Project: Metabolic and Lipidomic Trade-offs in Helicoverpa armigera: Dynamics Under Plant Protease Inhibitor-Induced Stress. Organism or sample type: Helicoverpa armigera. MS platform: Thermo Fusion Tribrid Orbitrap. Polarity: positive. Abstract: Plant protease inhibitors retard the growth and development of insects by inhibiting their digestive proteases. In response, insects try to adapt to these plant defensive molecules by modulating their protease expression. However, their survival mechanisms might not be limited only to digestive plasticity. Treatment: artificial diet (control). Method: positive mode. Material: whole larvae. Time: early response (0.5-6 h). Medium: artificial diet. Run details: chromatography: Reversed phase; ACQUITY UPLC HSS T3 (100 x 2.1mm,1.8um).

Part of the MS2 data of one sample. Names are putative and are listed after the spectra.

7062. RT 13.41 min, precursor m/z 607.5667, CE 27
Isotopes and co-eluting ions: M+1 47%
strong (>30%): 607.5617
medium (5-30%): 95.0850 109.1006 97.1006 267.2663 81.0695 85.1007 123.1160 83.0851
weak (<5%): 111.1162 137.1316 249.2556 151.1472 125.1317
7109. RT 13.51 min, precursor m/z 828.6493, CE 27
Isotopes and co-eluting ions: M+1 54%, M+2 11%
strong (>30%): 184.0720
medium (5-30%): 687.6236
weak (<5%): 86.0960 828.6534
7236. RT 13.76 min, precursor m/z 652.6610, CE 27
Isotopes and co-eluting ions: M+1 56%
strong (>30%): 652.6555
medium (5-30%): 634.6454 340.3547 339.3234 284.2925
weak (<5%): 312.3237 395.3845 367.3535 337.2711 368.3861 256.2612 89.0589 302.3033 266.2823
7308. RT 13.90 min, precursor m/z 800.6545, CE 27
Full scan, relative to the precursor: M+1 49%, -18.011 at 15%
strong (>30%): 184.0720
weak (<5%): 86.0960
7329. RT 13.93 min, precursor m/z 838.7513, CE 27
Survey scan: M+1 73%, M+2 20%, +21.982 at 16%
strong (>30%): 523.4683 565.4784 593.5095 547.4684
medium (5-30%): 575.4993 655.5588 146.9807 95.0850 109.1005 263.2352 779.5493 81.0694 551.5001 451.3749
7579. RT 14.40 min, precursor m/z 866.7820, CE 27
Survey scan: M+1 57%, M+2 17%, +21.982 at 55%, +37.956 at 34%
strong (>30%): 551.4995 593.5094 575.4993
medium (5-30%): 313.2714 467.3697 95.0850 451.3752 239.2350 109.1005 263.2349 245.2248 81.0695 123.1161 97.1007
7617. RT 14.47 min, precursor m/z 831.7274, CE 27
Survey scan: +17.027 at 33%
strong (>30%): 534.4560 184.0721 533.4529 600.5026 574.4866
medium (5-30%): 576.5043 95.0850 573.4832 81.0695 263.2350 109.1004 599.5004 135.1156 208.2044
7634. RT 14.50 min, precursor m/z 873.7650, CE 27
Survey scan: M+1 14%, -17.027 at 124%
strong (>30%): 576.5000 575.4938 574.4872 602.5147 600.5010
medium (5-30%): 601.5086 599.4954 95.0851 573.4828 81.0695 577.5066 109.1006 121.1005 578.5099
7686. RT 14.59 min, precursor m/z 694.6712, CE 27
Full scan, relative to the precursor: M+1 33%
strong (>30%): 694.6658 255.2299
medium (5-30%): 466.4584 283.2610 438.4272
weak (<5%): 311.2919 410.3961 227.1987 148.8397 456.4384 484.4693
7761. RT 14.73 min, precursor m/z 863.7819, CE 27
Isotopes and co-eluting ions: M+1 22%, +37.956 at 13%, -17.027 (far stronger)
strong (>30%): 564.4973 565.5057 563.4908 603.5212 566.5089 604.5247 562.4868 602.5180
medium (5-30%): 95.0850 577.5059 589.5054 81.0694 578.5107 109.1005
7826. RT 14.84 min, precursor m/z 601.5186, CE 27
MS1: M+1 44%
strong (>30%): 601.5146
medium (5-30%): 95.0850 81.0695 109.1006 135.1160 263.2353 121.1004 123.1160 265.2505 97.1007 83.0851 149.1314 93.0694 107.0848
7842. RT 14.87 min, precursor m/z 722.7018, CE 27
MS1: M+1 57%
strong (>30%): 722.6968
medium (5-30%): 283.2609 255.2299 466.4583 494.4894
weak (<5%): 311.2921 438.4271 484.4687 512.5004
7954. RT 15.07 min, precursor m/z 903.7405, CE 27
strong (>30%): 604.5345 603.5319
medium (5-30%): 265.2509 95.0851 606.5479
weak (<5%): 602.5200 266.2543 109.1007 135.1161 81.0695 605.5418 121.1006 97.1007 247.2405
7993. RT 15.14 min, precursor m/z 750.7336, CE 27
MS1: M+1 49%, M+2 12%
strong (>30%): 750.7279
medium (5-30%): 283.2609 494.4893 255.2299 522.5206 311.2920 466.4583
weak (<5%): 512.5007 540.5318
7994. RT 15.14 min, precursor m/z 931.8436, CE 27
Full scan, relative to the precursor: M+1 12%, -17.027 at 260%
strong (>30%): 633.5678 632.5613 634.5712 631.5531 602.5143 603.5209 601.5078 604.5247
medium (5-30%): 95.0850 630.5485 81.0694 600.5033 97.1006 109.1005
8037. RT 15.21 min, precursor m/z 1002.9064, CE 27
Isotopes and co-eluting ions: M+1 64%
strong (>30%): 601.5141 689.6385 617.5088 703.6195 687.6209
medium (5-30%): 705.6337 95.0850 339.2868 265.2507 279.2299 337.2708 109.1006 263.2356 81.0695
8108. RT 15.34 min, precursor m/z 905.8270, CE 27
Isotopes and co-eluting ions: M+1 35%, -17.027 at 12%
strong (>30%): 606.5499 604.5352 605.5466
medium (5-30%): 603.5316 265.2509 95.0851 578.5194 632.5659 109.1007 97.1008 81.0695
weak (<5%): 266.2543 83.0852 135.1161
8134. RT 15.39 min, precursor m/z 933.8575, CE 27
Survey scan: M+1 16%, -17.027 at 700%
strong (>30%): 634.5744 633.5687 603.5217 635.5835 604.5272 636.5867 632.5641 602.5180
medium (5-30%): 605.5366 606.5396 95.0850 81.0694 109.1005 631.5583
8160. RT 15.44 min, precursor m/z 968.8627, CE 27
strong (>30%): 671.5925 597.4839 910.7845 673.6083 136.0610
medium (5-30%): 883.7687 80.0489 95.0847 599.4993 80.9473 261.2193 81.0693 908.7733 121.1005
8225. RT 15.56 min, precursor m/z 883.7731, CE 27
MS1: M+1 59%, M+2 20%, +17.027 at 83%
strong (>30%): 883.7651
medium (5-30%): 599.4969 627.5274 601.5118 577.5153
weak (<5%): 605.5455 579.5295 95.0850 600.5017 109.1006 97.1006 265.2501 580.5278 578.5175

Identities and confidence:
7062 (607.5667): Composition C39H75O4+; not identified further. Class: Glycerolipids.
Assigned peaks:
- 607.5617 precursor
- 267.2663 C18H35O+
- 249.2556 C18H33+
- 151.1472 C11H19+
- 137.1316 C10H17+
- 125.1317 C9H17+
- 123.1160 C9H15+
- 111.1162 C8H15+
- 109.1006 C8H13+
- 97.1006 C7H13+
- 95.0850 C7H11+
- 85.1007 C6H13+
- 83.0851 C6H11+
- 81.0695 C6H9+
7109 (828.6493): Composition C47H91NO8P+; not identified further.
Assigned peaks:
- 687.6236 C45H83O4+ (C2H8NO4P lost)
- 184.0720 C5H15NO4P+
7236 (652.6610): C42H86NO3+; most likely C42H85NO3 as [M+H]+. No structure assigned.
Assigned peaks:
- 652.6555 precursor
- 634.6454 C42H84NO2+ (H2O lost)
- 395.3845 C26H51O2+
- 368.3861 C24H50NO+
- 367.3535 C24H47O2+
- 340.3547 C22H46NO+
- 339.3234 C22H43O2+
- 312.3237 C20H42NO+
- 302.3033 C18H40NO2+
- 284.2925 C18H38NO+
- 266.2823 C18H36N+
- 256.2612 C16H34NO+
7308 (800.6545): ether phosphatidylcholine; PC O-38:2; C46H90NO7P; [M+H]+.
Assigned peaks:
- 184.0720 C5H15NO4P+
7329 (838.7513): Composition C51H100NO7+; not identified further. Estimated probability 0.95.
Assigned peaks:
- 593.5095 C37H69O5+
- 565.4784 C35H65O5+
- 551.5001 C35H67O4+
- 523.4683 C33H63O4+
- 451.3749 C28H51O4+
- 263.2352 C18H31O+
- 109.1005 C8H13+
- 95.0850 C7H11+
- 81.0694 C6H9+
7579 (866.7820): Composition C53H104NO7+; not identified further.
Assigned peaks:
- 593.5094 C37H69O5+
- 551.4995 C35H67O4+
- 467.3697 C28H51O5+
- 451.3752 C28H51O4+
- 313.2714 C19H37O3+
- 263.2349 C18H31O+
- 245.2248 C18H29+
- 239.2350 C16H31O+
- 123.1161 C9H15+
- 109.1005 C8H13+
- 97.1007 C7H13+
- 95.0850 C7H11+
- 81.0695 C6H9+
7617 (831.7274): Level 3: SM 43:0;O2 | C48H99N2O6P | [M+H]+.
Assigned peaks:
- 263.2350 C18H31O+
- 208.2044 C14H26N+
- 184.0721 C5H15NO4P+
- 135.1156 C10H15+
- 109.1004 C8H13+
- 95.0850 C7H11+
- 81.0695 C6H9+
7634 (873.7650): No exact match. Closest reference: TG 50:4 ([M+NH4]+ 844.7389), shifted by +29.0265 (+CH3N). That gives C54H97NO6 ([M+NH4]+). Treat the relationship as a lead only.
Assigned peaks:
- 578.5099 C36H68NO4+
- 573.4828 C37H65O4+
- 121.1005 C9H13+
- 109.1006 C8H13+
- 95.0851 C7H11+
7686 (694.6712): Tentative composition C44H88NO4+. Estimated probability 0.68.
Assigned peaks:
- 694.6658 precursor
- 466.4584 C30H60NO2+
- 438.4272 C28H56NO2+
- 410.3961 C26H52NO2+
- 311.2919 C20H39O2+
- 283.2610 C18H35O2+
- 255.2299 C16H31O2+
7761 (863.7819): Composition C53H103N2O6+; not identified further. This ion alone may not settle the call. Estimated probability 0.97.
Assigned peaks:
- 604.5247 C38H70NO4+
- 578.5107 C36H68NO4+
- 566.5089 C35H68NO4+
- 564.4973 C35H66NO4+
- 109.1005 C8H13+
- 95.0850 C7H11+
- 81.0694 C6H9+
7826 (601.5186): Composition C39H69O4+; not identified further. Estimated probability 1.00.
Assigned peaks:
- 601.5146 precursor
- 265.2505 C18H33O+
- 263.2353 C18H31O+
- 149.1314 C11H17+
- 135.1160 C10H15+
- 123.1160 C9H15+
- 121.1004 C9H13+
- 109.1006 C8H13+
- 107.0848 C8H11+
- 97.1007 C7H13+
- 95.0850 C7H11+
- 93.0694 C7H9+
- 83.0851 C6H11+
- 81.0695 C6H9+
7842 (722.7018): Tentative composition C46H92NO4+. Estimated probability 0.53.
Assigned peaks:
- 722.6968 precursor
- 494.4894 C32H64NO2+
- 466.4583 C30H60NO2+
- 438.4271 C28H56NO2+
- 311.2921 C20H39O2+
- 283.2609 C18H35O2+
- 255.2299 C16H31O2+
7954 (903.7405): Tentative composition C57H100NaO6+.
Assigned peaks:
- 603.5319 C39H71O4+
- 265.2509 C18H33O+
- 95.0851 C7H11+
7993 (750.7336): Tentative composition C48H96NO4+.
Assigned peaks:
- 750.7279 precursor
- 522.5206 C34H68NO2+
- 494.4893 C32H64NO2+
- 466.4583 C30H60NO2+
- 311.2920 C20H39O2+
- 283.2609 C18H35O2+
- 255.2299 C16H31O2+
7994 (931.8436): Composition C58H111N2O6+; not identified further. This ion alone may not settle the call.
Assigned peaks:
- 634.5712 C40H76NO4+
- 633.5678 C40H75NO4+•
- 604.5247 C38H70NO4+
- 603.5209 C38H69NO4+•
- 109.1005 C8H13+
- 97.1006 C7H13+
- 95.0850 C7H11+
- 81.0694 C6H9+
8037 (1002.9064): Precursor ion composition C63H120NO7+; no structure assigned.
Assigned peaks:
- 705.6337 C45H85O5+
- 703.6195 C45H83O5+
- 689.6385 C45H85O4+
- 617.5088 C39H69O5+
- 601.5141 C39H69O4+
- 339.2868 C21H39O3+
- 337.2708 C21H37O3+
- 279.2299 C18H31O2+
- 265.2507 C18H33O+
- 263.2356 C18H31O+
- 109.1006 C8H13+
- 95.0850 C7H11+
- 81.0695 C6H9+
8108 (905.8270): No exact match. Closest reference: TG 52:2 ([M+NH4]+ 876.8015), shifted by +29.0265 (+CH3N). Formula C56H105NO6, [M+NH4]+. The link is tentative.
Assigned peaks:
- 605.5466 C39H73O4+
- 603.5316 C39H71O4+
- 265.2509 C18H33O+
- 135.1161 C10H15+
- 109.1007 C8H13+
- 97.1008 C7H13+
- 95.0851 C7H11+
8134 (933.8575): Composition C58H113N2O6+; not identified further. This ion alone may not settle the call. Estimated probability 0.97.
Assigned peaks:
- 636.5867 C40H78NO4+
- 634.5744 C40H76NO4+
- 631.5583 C36H75N2O6+
- 606.5396 C38H72NO4+
- 605.5366 C38H71NO4+•
- 604.5272 C38H70NO4+
- 109.1005 C8H13+
- 95.0850 C7H11+
- 81.0694 C6H9+
8160 (968.8627): Lipid: TG 59:5 (C62H110O6, [M+NH4]+).
Assigned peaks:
- 883.7687 C57H103O6+ (C5H11N lost)
- 673.6083 C44H81O4+
- 671.5925 C44H79O4+
- 599.4993 C39H67O4+
- 597.4839 C39H65O4+
- 261.2193 C18H29O+
- 121.1005 C9H13+
- 95.0847 C7H11+
- 81.0693 C6H9+
- 80.0489 C5H6N+
8225 (883.7731): C55H104NaO6+; most likely C55H104O6 as [M+Na]+. No structure assigned. Class: Glycerolipids.
Assigned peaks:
- 883.7651 precursor
- 627.5274 C39H72NaO4+
- 601.5118 C37H70NaO4+
- 599.4969 C37H68NaO4+
- 265.2501 C18H33O+
- 109.1006 C8H13+
- 97.1006 C7H13+
- 95.0850 C7H11+
